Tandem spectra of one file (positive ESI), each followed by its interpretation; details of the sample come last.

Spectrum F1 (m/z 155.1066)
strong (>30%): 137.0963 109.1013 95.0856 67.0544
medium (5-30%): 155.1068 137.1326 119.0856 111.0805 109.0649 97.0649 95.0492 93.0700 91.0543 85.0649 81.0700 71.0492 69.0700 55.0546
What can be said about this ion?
Ion formula C9H15O2+; adduct and structure open. RT 14.5 min.
Assigned peaks: 55.0546 = C4H7+ | 67.0544 = C5H7+ loss of C4H8O2 | 69.0700 = C5H9+ loss of C4H6O2 | 71.0492 = C4H7O+ loss of C5H8O | 81.0700 = C6H9+ loss of C3H6O2 | 85.0649 = C5H9O+ loss of C4H6O | 91.0543 = C7H7+ loss of C2H8O2 | 93.0700 = C7H9+ loss of C2H6O2 | 95.0492 = C6H7O+ loss of C3H8O | 95.0856 = C7H11+ loss of C2H4O2 | 97.0649 = C6H9O+ loss of C3H6O | 109.0649 = C7H9O+ loss of C2H6O | 109.1013 = C8H13+ loss of CH2O2 | 111.0805 = C7H11O+ loss of C2H4O | 119.0856 = C9H11+ loss of 2 H2O | 137.0963 = C9H13O+ loss of H2O | 155.1068 = precursor

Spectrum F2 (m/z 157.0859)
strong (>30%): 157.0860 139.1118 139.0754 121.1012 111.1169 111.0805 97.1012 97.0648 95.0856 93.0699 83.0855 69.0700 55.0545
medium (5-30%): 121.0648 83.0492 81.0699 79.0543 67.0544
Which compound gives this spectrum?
Ion formula C8H13O3+; adduct and structure open. RT 14.2 min.
Assigned peaks: 55.0545 = C4H7+ | 67.0544 = C5H7+ loss of C3H6O3 | 69.0700 = C5H9+ loss of C3H4O3 | 79.0543 = C6H7+ loss of C2H6O3 | 81.0699 = C6H9+ loss of C2H4O3 | 83.0492 = C5H7O+ loss of C3H6O2 | 83.0855 = C6H11+ loss of C2H2O3 | 93.0699 = C7H9+ loss of CH2O2 + H2O | 95.0856 = C7H11+ loss of CH2O3 | 97.0648 = C6H9O+ loss of C2H4O2 | 111.0805 = C7H11O+ loss of CH2O2 | 121.0648 = C8H9O+ loss of 2 H2O | 139.0754 = C8H11O2+ loss of H2O | 157.0860 = precursor

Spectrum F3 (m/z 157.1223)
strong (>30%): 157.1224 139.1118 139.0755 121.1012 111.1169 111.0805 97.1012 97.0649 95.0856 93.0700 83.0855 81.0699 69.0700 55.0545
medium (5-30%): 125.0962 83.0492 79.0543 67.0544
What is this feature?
Ion C9H17O2+, likely [M+H]+ of C9H16O2; structure open. Class: Lactones. RT 14.5 min.
Assigned peaks: 55.0545 = C4H7+ | 67.0544 = C5H7+ loss of C4H10O2 | 69.0700 = C5H9+ loss of C4H8O2 | 79.0543 = C6H7+ loss of C3H10O2 | 81.0699 = C6H9+ loss of C3H8O2 | 83.0492 = C5H7O+ loss of C4H10O | 83.0855 = C6H11+ loss of C3H6O2 | 93.0700 = C7H9+ loss of C2H8O2 | 95.0856 = C7H11+ loss of C2H6O2 | 97.0649 = C6H9O+ loss of C3H8O | 97.1012 = C7H13+ loss of C2H4O2 | 111.0805 = C7H11O+ loss of C2H6O | 111.1169 = C8H15+ loss of CH2O2 | 125.0962 = C8H13O+ loss of CH4O | 139.1118 = C9H15O+ loss of H2O | 157.1224 = precursor
Candidates for C9H16O2 [M+H]+, with the chance of each: 0.03 Hept-trans-2-en-1-yl acetate, CCCCC=CCOC(C)=O | 0.03 hex-2-en-1-yl propanoate, CCCC=CCOC(=O)CC | 0.03 Delta-nonalactone, CCCCC1CCCC(=O)O1 | 0.03 Allyl hexanoate, C=CCOC(=O)CCCCC | 0.88 other

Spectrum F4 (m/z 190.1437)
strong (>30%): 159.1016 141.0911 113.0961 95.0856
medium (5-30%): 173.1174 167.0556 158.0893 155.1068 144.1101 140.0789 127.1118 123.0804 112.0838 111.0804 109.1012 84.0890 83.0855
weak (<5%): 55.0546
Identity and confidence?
Ion C9H20NO3+, likely [M+NH4]+ of C9H16O3; structure open. RT 14.3 min.
Assigned peaks: 55.0546 = C4H7+ | 83.0855 = C6H11+ | 95.0856 = C7H11+ loss of C2H9NO3 | 109.1012 = C8H13+ loss of CH7NO3 | 111.0804 = C7H11O+ loss of C2H9NO2 | 113.0961 = C7H13O+ loss of C2H7NO2 | 123.0804 = C8H11O+ loss of CH9NO2 | 127.1118 = C8H15O+ loss of CH5NO2 | 141.0911 = C8H13O2+ loss of CH7NO | 155.1068 = C9H15O2+ loss of H2O + NH3 | 159.1016 = C8H15O3+ loss of CH5N | 173.1174 = C9H17O3+ loss of NH3

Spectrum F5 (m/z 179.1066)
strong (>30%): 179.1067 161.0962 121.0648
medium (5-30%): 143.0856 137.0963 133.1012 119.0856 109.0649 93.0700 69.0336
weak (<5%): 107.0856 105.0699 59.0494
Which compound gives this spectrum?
Ion formula C11H15O2+; adduct and structure open. RT 14.2 min.
Assigned peaks: 59.0494 = C3H7O+ | 69.0336 = C4H5O+ | 93.0700 = C7H9+ loss of C4H6O2 | 105.0699 = C8H9+ loss of C3H6O2 | 107.0856 = C8H11+ loss of C3H4O2 | 109.0649 = C7H9O+ loss of C4H6O | 119.0856 = C9H11+ loss of C2H4O2 | 121.0648 = C8H9O+ loss of C3H6O | 133.1012 = C10H13+ loss of CH2O2 | 137.0963 = C9H13O+ loss of C2H2O | 143.0856 = C11H11+ loss of 2 H2O | 161.0962 = C11H13O+ loss of H2O | 179.1067 = precursor

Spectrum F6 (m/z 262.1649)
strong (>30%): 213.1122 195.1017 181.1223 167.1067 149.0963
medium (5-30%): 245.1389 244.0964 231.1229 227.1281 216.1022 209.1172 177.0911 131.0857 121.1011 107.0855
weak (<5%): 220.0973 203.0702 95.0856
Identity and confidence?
Ion C12H24NO5+, likely [M+NH4]+ of C12H20O5; structure open. RT 14.4 min.
Assigned peaks: 95.0856 = C7H11+ | 107.0855 = C8H11+ | 131.0857 = C10H11+ | 149.0963 = C10H13O+ | 167.1067 = C10H15O2+ loss of C2H9NO3 | 177.0911 = C11H13O2+ loss of CH11NO3 | 181.1223 = C11H17O2+ loss of CH7NO3 | 195.1017 = C11H15O3+ loss of CH9NO2 | 209.1172 = C12H17O3+ loss of 2 H2O + NH3 | 213.1122 = C11H17O4+ loss of CH7NO | 227.1281 = C12H19O4+ loss of H2O + NH3 | 231.1229 = C11H19O5+ loss of CH5N | 245.1389 = C12H21O5+ loss of NH3

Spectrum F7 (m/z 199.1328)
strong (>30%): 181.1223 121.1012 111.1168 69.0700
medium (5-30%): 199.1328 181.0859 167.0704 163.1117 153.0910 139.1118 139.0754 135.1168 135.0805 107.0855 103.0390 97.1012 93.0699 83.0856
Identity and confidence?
Ion formula C11H19O3+; adduct and structure open. RT 14.4 min.
Assigned peaks: 69.0700 = C5H9+ | 83.0856 = C6H11+ | 93.0699 = C7H9+ | 97.1012 = C7H13+ | 103.0390 = C4H7O3+ loss of C7H12 | 107.0855 = C8H11+ loss of C3H8O3 | 111.1168 = C8H15+ loss of C3H4O3 | 135.0805 = C9H11O+ loss of C2H8O2 | 135.1168 = C10H15+ loss of CH2O2 + H2O | 139.0754 = C8H11O2+ loss of C3H8O | 139.1118 = C9H15O+ loss of C2H4O2 | 153.0910 = C9H13O2+ loss of C2H6O | 163.1117 = C11H15O+ loss of 2 H2O | 181.1223 = C11H17O2+ loss of H2O | 199.1328 = precursor

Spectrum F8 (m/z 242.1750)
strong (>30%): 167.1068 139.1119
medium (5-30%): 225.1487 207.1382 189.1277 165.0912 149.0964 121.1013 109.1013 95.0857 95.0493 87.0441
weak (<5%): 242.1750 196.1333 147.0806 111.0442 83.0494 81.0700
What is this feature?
Ion formula C13H24NO3+; adduct and structure open. RT 14.3 min.
Assigned peaks: 81.0700 = C6H9+ | 83.0494 = C5H7O+ | 87.0441 = C4H7O2+ | 95.0493 = C6H7O+ | 95.0857 = C7H11+ | 109.1013 = C8H13+ | 111.0442 = C6H7O2+ | 139.1119 = C9H15O+ | 147.0806 = C10H11O+ loss of C3H13NO2 | 149.0964 = C10H13O+ loss of C3H11NO2 | 165.0912 = C10H13O2+ loss of C3H11NO | 167.1068 = C10H15O2+ loss of C3H9NO | 189.1277 = C13H17O+ loss of 2 H2O + NH3 | 196.1333 = C11H18NO2+ loss of C2H6O | 207.1382 = C13H19O2+ loss of H2O + NH3 | 225.1487 = C13H21O3+ loss of NH3 | 242.1750 = precursor

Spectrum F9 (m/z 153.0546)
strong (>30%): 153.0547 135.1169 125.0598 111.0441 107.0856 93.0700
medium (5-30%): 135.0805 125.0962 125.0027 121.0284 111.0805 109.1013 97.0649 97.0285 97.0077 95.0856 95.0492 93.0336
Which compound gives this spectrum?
Ion formula C8H9O3+; adduct and structure open. RT 14.4 min.
Assigned peaks: 93.0336 = C6H5O+ loss of C2H4O2 | 95.0492 = C6H7O+ loss of C2H2O2 | 97.0285 = C5H5O2+ loss of C3H4O | 97.0649 = C6H9O+ loss of C2O2 | 111.0441 = C6H7O2+ loss of C2H2O | 121.0284 = C7H5O2+ loss of CH4O | 125.0598 = C7H9O2+ loss of CO | 153.0547 = precursor

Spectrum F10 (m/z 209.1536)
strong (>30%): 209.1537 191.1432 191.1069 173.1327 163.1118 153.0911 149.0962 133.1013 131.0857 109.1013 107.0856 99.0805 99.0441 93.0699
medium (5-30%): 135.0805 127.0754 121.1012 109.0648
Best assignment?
Ion C13H21O2+, likely [M+H]+ of C13H20O2; structure open. RT 14.2 min.
Assigned peaks: 93.0699 = C7H9+ | 99.0441 = C5H7O2+ | 99.0805 = C6H11O+ | 107.0856 = C8H11+ | 109.0648 = C7H9O+ | 109.1013 = C8H13+ | 127.0754 = C7H11O2+ loss of C6H10 | 131.0857 = C10H11+ loss of C3H10O2 | 133.1013 = C10H13+ loss of C3H8O2 | 135.0805 = C9H11O+ loss of C4H10O | 149.0962 = C10H13O+ loss of C3H8O | 153.0911 = C9H13O2+ loss of C4H8 | 163.1118 = C11H15O+ loss of C2H6O | 173.1327 = C13H17+ loss of 2 H2O | 191.1432 = C13H19O+ loss of H2O | 209.1537 = precursor

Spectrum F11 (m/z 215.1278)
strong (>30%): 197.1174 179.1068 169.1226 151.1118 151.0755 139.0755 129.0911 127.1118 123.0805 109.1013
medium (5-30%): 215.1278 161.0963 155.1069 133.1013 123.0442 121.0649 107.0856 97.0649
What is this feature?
Ion formula C11H19O4+; adduct and structure open. RT 14.2 min.
Assigned peaks: 97.0649 = C6H9O+ | 107.0856 = C8H11+ | 109.1013 = C8H13+ | 121.0649 = C8H9O+ loss of C3H10O3 | 123.0805 = C8H11O+ loss of C3H8O3 | 127.1118 = C8H15O+ loss of C3H4O3 | 129.0911 = C7H13O2+ loss of C4H6O2 | 133.1013 = C10H13+ loss of CH6O4 | 139.0755 = C8H11O2+ loss of C3H8O2 | 151.0755 = C9H11O2+ loss of C2H8O2 | 151.1118 = C10H15O+ loss of CH2O2 + H2O | 155.1069 = C9H15O2+ loss of C2H4O2 | 161.0963 = C11H13O+ loss of 3 H2O | 169.1226 = C10H17O2+ loss of CH2O2 | 179.1068 = C11H15O2+ loss of 2 H2O | 197.1174 = C11H17O3+ loss of H2O | 215.1278 = precursor

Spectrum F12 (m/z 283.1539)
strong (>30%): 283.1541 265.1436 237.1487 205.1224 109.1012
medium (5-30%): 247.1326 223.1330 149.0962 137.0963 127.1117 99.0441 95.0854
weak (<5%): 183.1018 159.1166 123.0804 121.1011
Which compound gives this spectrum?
Ion formula C15H23O5+; adduct and structure open. RT 14.4 min.
Assigned peaks: 95.0854 = C7H11+ | 99.0441 = C5H7O2+ | 109.1012 = C8H13+ | 123.0804 = C8H11O+ | 127.1117 = C8H15O+ | 137.0963 = C9H13O+ | 149.0962 = C10H13O+ | 159.1166 = C12H15+ | 183.1018 = C10H15O3+ | 205.1224 = C13H17O2+ loss of C2H6O3 | 223.1330 = C13H19O3+ loss of C2H4O2 | 237.1487 = C14H21O3+ loss of CH2O2 | 247.1326 = C15H19O3+ loss of 2 H2O | 265.1436 = C15H21O4+ loss of H2O | 283.1541 = precursor

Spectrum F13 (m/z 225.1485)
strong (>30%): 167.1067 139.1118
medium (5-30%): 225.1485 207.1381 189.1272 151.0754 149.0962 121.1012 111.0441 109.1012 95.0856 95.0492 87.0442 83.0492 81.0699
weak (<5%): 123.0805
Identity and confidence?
Ion formula C13H21O3+; adduct and structure open. May be an in-source fragment of F8. RT 14.3 min.
Assigned peaks: 81.0699 = C6H9+ | 83.0492 = C5H7O+ | 87.0442 = C4H7O2+ | 95.0492 = C6H7O+ | 95.0856 = C7H11+ | 109.1012 = C8H13+ | 111.0441 = C6H7O2+ | 123.0805 = C8H11O+ | 139.1118 = C9H15O+ loss of C4H6O2 | 149.0962 = C10H13O+ loss of C3H8O2 | 151.0754 = C9H11O2+ loss of C4H10O | 167.1067 = C10H15O2+ loss of C3H6O | 189.1272 = C13H17O+ loss of 2 H2O | 207.1381 = C13H19O2+ loss of H2O | 225.1485 = precursor

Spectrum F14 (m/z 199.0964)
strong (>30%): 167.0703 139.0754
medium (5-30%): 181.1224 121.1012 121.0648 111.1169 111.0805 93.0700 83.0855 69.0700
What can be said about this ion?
Ion C10H15O4+, likely [M+H]+ of C10H14O4; structure open. RT 14.4 min.
Assigned peaks: 69.0700 = C5H9+ | 83.0855 = C6H11+ | 93.0700 = C7H9+ | 111.0805 = C7H11O+ loss of C3H4O3 | 111.1169 = C8H15+ loss of C2O4 | 121.0648 = C8H9O+ loss of C2H6O3 | 139.0754 = C8H11O2+ loss of C2H4O2 | 167.0703 = C9H11O3+ loss of CH4O

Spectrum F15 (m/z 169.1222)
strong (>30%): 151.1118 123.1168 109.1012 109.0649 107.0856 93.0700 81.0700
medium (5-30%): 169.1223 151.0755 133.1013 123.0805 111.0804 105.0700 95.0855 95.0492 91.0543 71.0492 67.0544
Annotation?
Ion formula C10H17O2+; adduct and structure open. RT 14.4 min.
Assigned peaks: 67.0544 = C5H7+ | 71.0492 = C4H7O+ loss of C6H10O | 81.0700 = C6H9+ loss of C4H8O2 | 91.0543 = C7H7+ loss of C3H10O2 | 93.0700 = C7H9+ loss of C3H8O2 | 95.0492 = C6H7O+ loss of C4H10O | 95.0855 = C7H11+ loss of C3H6O2 | 105.0700 = C8H9+ loss of C2H8O2 | 107.0856 = C8H11+ loss of C2H6O2 | 109.0649 = C7H9O+ loss of C3H8O | 109.1012 = C8H13+ loss of C2H4O2 | 111.0804 = C7H11O+ loss of C3H6O | 123.0805 = C8H11O+ loss of C2H6O | 123.1168 = C9H15+ loss of CH2O2 | 133.1013 = C10H13+ loss of 2 H2O | 151.1118 = C10H15O+ loss of H2O | 169.1223 = precursor

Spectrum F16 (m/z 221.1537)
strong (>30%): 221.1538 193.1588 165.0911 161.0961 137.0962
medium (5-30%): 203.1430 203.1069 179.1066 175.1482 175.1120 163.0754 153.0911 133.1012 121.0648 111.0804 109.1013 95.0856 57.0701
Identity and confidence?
Ion C14H21O2+, likely [M+H]+ of C14H20O2; structure open. RT 14.2 min.
Assigned peaks: 57.0701 = C4H9+ | 95.0856 = C7H11+ | 109.1013 = C8H13+ | 111.0804 = C7H11O+ | 121.0648 = C8H9O+ | 133.1012 = C10H13+ loss of C4H8O2 | 137.0962 = C9H13O+ loss of C5H8O | 153.0911 = C9H13O2+ loss of C5H8 | 161.0961 = C11H13O+ loss of C3H8O | 163.0754 = C10H11O2+ loss of C4H10 | 165.0911 = C10H13O2+ loss of C4H8 | 175.1120 = C12H15O+ loss of C2H6O | 175.1482 = C13H19+ loss of CH2O2 | 179.1066 = C11H15O2+ loss of C3H6 | 193.1588 = C13H21O+ loss of CO | 203.1430 = C14H19O+ loss of H2O | 221.1538 = precursor
Candidates for C14H20O2 [M+H]+, with the chance of each: 0.15 2,6-Di-tert-butyl-1,4-benzoquinone, CC(C)(C)C1=CC(=O)C=C(C(C)(C)C)C1=O | 0.07 3,5-Di-tert-butyl-o-benzoquinone, CC(C)(C)C1=CC(=O)C(=O)C(C(C)(C)C)=C1 | 0.05 CC(C)(C)C1=CC(=O)C(C(C)(C)C)=CC1=O | 0.73 other

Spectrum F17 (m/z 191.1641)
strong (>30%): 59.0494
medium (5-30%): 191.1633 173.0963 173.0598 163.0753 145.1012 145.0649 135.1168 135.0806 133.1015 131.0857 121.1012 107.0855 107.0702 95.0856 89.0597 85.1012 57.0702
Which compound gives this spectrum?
Ion C10H23O3+, likely [M+H]+ of C10H22O3; structure open. RT 14.3 min.
Assigned peaks: 57.0702 = C4H9+ | 59.0494 = C3H7O+ | 85.1012 = C6H13+ | 89.0597 = C4H9O2+ | 95.0856 = C7H11+ loss of C3H12O3 | 107.0702 = C4H11O3+ loss of C6H12 | 107.0855 = C8H11+ loss of C2H12O3 | 191.1633 = precursor

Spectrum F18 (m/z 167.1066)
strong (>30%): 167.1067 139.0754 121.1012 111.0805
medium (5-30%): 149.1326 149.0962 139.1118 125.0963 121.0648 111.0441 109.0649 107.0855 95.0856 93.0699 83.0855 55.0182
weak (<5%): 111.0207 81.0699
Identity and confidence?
Ion formula C10H15O2+; adduct and structure open. RT 14.4 min.
Assigned peaks: 55.0182 = C3H3O+ | 81.0699 = C6H9+ loss of C4H6O2 | 83.0855 = C6H11+ loss of C4H4O2 | 93.0699 = C7H9+ loss of C3H6O2 | 95.0856 = C7H11+ loss of C3H4O2 | 107.0855 = C8H11+ loss of C2H4O2 | 109.0649 = C7H9O+ loss of C3H6O | 111.0441 = C6H7O2+ loss of C4H8 | 111.0805 = C7H11O+ loss of C3H4O | 121.0648 = C8H9O+ loss of C2H6O | 125.0963 = C8H13O+ loss of C2H2O | 139.0754 = C8H11O2+ loss of C2H4 | 139.1118 = C9H15O+ loss of CO | 149.0962 = C10H13O+ loss of H2O | 167.1067 = precursor

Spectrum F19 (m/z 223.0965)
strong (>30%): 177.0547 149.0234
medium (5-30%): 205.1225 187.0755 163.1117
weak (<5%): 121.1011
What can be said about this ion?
Ion formula C12H15O4+; adduct and structure open. RT 14.5 min.
Assigned peaks: 149.0234 = C8H5O3+ loss of C4H10O | 177.0547 = C10H9O3+ loss of C2H6O | 187.0755 = C12H11O2+ loss of 2 H2O

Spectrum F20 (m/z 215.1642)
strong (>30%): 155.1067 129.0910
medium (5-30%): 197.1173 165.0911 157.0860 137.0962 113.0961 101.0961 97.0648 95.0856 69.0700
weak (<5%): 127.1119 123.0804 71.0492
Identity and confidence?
Ion formula C12H23O3+; adduct and structure open. Possibly formed in the source. RT 14.3 min.
Assigned peaks: 69.0700 = C5H9+ | 71.0492 = C4H7O+ | 95.0856 = C7H11+ | 97.0648 = C6H9O+ | 101.0961 = C6H13O+ | 113.0961 = C7H13O+ | 127.1119 = C8H15O+ loss of C4H8O2 | 129.0910 = C7H13O2+ loss of C5H10O | 137.0962 = C9H13O+ loss of C3H10O2 | 155.1067 = C9H15O2+ loss of C3H8O | 157.0860 = C8H13O3+ loss of C4H10

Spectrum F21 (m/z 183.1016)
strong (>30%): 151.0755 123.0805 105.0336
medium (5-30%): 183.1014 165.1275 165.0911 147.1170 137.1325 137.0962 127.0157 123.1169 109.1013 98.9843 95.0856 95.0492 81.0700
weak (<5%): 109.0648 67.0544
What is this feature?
Ion formula C10H15O3+; adduct and structure open. RT 14.3 min.
Assigned peaks: 67.0544 = C5H7+ | 81.0700 = C6H9+ | 95.0492 = C6H7O+ loss of C4H8O2 | 95.0856 = C7H11+ loss of C3H4O3 | 105.0336 = C7H5O+ loss of C3H10O2 | 109.0648 = C7H9O+ loss of C3H6O2 | 109.1013 = C8H13+ loss of C2H2O3 | 123.0805 = C8H11O+ loss of C2H4O2 | 137.0962 = C9H13O+ loss of CH2O2 | 151.0755 = C9H11O2+ loss of CH4O | 165.0911 = C10H13O2+ loss of H2O | 183.1014 = precursor

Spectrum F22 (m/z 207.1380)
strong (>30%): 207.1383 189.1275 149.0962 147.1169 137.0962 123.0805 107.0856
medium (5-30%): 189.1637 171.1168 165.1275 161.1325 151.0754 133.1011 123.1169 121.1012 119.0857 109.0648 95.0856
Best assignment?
Ion formula C13H19O2+; adduct and structure open. RT 14.5 min.
Assigned peaks: 95.0856 = C7H11+ | 107.0856 = C8H11+ | 109.0648 = C7H9O+ loss of C6H10O | 119.0857 = C9H11+ loss of C4H8O2 | 123.0805 = C8H11O+ loss of C5H8O | 123.1169 = C9H15+ loss of C4H4O2 | 133.1011 = C10H13+ loss of C3H6O2 | 137.0962 = C9H13O+ loss of C4H6O | 147.1169 = C11H15+ loss of C2H4O2 | 149.0962 = C10H13O+ loss of C3H6O | 151.0754 = C9H11O2+ loss of C4H8 | 161.1325 = C12H17+ loss of CH2O2 | 165.1275 = C11H17O+ loss of C2H2O | 171.1168 = C13H15+ loss of 2 H2O | 189.1275 = C13H17O+ loss of H2O | 207.1383 = precursor
Candidates for C13H18O2 [M+H]+, with the chance of each: 0.11 4-Oxo-b-ionone, CC(=O)C=CC1=C(C)C(=O)CCC1(C)C | 0.03 3,5,5-trimethyl-4-(3-oxobutylidene)cyclohex-2-en-1-one, CC(=O)CC=C1C(C)=CC(=O)CC1(C)C | 0.86 other

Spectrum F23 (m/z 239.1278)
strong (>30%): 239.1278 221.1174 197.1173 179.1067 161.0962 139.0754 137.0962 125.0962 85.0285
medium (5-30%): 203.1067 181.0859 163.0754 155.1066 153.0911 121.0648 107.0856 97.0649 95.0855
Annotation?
Ion formula C13H19O4+; adduct and structure open. RT 14.3 min.
Assigned peaks: 85.0285 = C4H5O2+ | 95.0855 = C7H11+ | 97.0649 = C6H9O+ | 107.0856 = C8H11+ | 121.0648 = C8H9O+ | 125.0962 = C8H13O+ | 137.0962 = C9H13O+ | 139.0754 = C8H11O2+ | 153.0911 = C9H13O2+ loss of C4H6O2 | 155.1066 = C9H15O2+ loss of C4H4O2 | 161.0962 = C11H13O+ loss of C2H6O3 | 163.0754 = C10H11O2+ loss of C3H8O2 | 179.1067 = C11H15O2+ loss of C2H4O2 | 181.0859 = C10H13O3+ loss of C3H6O | 197.1173 = C11H17O3+ loss of C2H2O | 203.1067 = C13H15O2+ loss of 2 H2O | 221.1174 = C13H17O3+ loss of H2O | 239.1278 = precursor

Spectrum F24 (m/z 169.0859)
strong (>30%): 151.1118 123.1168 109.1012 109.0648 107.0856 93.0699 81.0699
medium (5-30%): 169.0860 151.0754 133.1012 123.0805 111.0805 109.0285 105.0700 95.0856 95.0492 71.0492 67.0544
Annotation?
Ion C9H13O3+, likely [M+H]+ of C9H12O3; structure open. RT 14.2 min.
Assigned peaks: 67.0544 = C5H7+ | 71.0492 = C4H7O+ loss of C5H6O2 | 81.0699 = C6H9+ loss of C3H4O3 | 93.0699 = C7H9+ loss of C2H4O3 | 95.0492 = C6H7O+ loss of C3H6O2 | 95.0856 = C7H11+ loss of C2H2O3 | 105.0700 = C8H9+ loss of CH2O2 + H2O | 107.0856 = C8H11+ loss of CH2O3 | 109.0285 = C6H5O2+ loss of C3H8O | 109.0648 = C7H9O+ loss of C2H4O2 | 111.0805 = C7H11O+ loss of C2H2O2 | 123.0805 = C8H11O+ loss of CH2O2 | 151.0754 = C9H11O2+ loss of H2O | 169.0860 = precursor

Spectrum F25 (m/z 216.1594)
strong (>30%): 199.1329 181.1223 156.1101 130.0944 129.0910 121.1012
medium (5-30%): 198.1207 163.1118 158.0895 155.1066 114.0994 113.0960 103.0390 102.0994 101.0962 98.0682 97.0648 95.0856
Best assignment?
Ion C11H22NO3+, likely [M+NH4]+ of C11H18O3; structure open. RT 14.4 min.
Assigned peaks: 95.0856 = C7H11+ | 97.0648 = C6H9O+ | 101.0962 = C6H13O+ | 103.0390 = C4H7O3+ | 113.0960 = C7H13O+ | 129.0910 = C7H13O2+ loss of C4H9NO | 155.1066 = C9H15O2+ loss of C2H7NO | 163.1118 = C11H15O+ loss of 2 H2O + NH3 | 181.1223 = C11H17O2+ loss of H2O + NH3 | 199.1329 = C11H19O3+ loss of NH3

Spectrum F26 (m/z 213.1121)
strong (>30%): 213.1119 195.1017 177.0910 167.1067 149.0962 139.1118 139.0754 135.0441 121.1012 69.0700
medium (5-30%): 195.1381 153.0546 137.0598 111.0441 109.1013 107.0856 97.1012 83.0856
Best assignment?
Ion formula C11H17O4+; adduct and structure open. RT 14.4 min.
Assigned peaks: 69.0700 = C5H9+ | 83.0856 = C6H11+ | 97.1012 = C7H13+ | 107.0856 = C8H11+ | 109.1013 = C8H13+ | 111.0441 = C6H7O2+ | 135.0441 = C8H7O2+ loss of C3H10O2 | 137.0598 = C8H9O2+ loss of C3H8O2 | 139.0754 = C8H11O2+ loss of C3H6O2 | 139.1118 = C9H15O+ loss of C2H2O3 | 149.0962 = C10H13O+ loss of CH2O2 + H2O | 153.0546 = C8H9O3+ loss of C3H8O | 167.1067 = C10H15O2+ loss of CH2O2 | 177.0910 = C11H13O2+ loss of 2 H2O | 195.1017 = C11H15O3+ loss of H2O | 213.1119 = precursor

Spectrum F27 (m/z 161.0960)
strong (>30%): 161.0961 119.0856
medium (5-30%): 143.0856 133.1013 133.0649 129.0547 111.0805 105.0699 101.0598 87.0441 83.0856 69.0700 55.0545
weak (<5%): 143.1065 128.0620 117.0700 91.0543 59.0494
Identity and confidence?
Ion formula C11H13O+; adduct and structure open. May be an in-source fragment of F23. RT 14.3 min.
Assigned peaks: 55.0545 = C4H7+ | 59.0494 = C3H7O+ | 69.0700 = C5H9+ loss of C6H4O | 91.0543 = C7H7+ loss of C4H6O | 105.0699 = C8H9+ loss of C3H4O | 111.0805 = C7H11O+ loss of C4H2 | 117.0700 = C9H9+ loss of C2H4O | 119.0856 = C9H11+ loss of C2H2O | 133.0649 = C9H9O+ loss of C2H4 | 133.1013 = C10H13+ loss of CO | 143.0856 = C11H11+ loss of H2O | 161.0961 = precursor

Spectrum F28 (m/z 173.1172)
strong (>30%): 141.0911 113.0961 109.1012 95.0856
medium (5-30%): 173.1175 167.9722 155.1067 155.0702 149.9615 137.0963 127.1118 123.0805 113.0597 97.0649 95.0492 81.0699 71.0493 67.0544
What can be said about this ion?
Ion formula C9H17O3+; adduct and structure open. RT 14.4 min.
Assigned peaks: 67.0544 = C5H7+ | 71.0493 = C4H7O+ | 81.0699 = C6H9+ loss of C3H8O3 | 95.0492 = C6H7O+ loss of C3H10O2 | 95.0856 = C7H11+ loss of C2H6O3 | 97.0649 = C6H9O+ loss of C3H8O2 | 109.1012 = C8H13+ loss of CH2O2 + H2O | 113.0597 = C6H9O2+ loss of C3H8O | 113.0961 = C7H13O+ loss of C2H4O2 | 123.0805 = C8H11O+ loss of CH6O2 | 127.1118 = C8H15O+ loss of CH2O2 | 137.0963 = C9H13O+ loss of 2 H2O | 141.0911 = C8H13O2+ loss of CH4O | 155.1067 = C9H15O2+ loss of H2O | 173.1175 = precursor

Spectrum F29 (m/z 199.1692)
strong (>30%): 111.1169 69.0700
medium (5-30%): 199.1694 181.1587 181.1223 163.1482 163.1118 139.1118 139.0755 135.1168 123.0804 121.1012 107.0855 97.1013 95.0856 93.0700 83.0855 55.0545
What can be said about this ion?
Ion C12H23O2+, likely [M+H]+ of C12H22O2; structure open. RT 14.2 min.
Assigned peaks: 55.0545 = C4H7+ | 69.0700 = C5H9+ | 83.0855 = C6H11+ | 93.0700 = C7H9+ | 95.0856 = C7H11+ | 97.1013 = C7H13+ | 107.0855 = C8H11+ loss of C4H12O2 | 111.1169 = C8H15+ loss of C4H8O2 | 135.1168 = C10H15+ loss of C2H8O2 | 139.1118 = C9H15O+ loss of C3H8O | 163.1482 = C12H19+ loss of 2 H2O | 181.1587 = C12H21O+ loss of H2O | 199.1694 = precursor

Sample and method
Source given for the study: environmental samples
This injection: extract: PPL solid-phase extraction; material: algae extract; method: laboratory 24
Project: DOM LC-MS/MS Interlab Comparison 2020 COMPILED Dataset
